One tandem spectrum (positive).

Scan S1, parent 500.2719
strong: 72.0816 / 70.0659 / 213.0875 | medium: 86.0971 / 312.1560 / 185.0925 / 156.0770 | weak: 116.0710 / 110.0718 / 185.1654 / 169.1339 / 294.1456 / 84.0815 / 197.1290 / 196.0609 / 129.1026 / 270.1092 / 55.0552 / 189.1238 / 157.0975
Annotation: Likely formula C22H37N5O8 ([M+H]+, ion C22H38N5O8+). Eluted at 8.9 min.
Peak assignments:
- 312.1560 C14H22N3O5+ loss of C8H16N2O3
- 294.1456 C14H20N3O4+
- 270.1092 C11H16N3O5+
- 213.0875 C9H13N2O4+
- 197.1290 C10H17N2O2+
- 196.0609 C9H10NO4+
- 185.1654 C10H21N2O+
- 185.0925 C8H13N2O3+
- 169.1339 C9H17N2O+
- 156.0770 C6H10N3O2+
- 129.1026 C6H13N2O+
- 116.0710 C5H10NO2+
- 110.0718 C5H8N3+
- 86.0971 C5H12N+
- 84.0815 C5H10N+
- 72.0816 C4H10N+
- 70.0659 C4H8N+

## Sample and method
Source: Mus musculus
Acquired on: Q-Exactive
Study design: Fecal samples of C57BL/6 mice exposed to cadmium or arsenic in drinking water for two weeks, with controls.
Strain: C57BL/6
Method: nanoLC Q-Exactive positive DDA
Time: 2 weeks exposure
Material: feces
Medium: drinking water
Title: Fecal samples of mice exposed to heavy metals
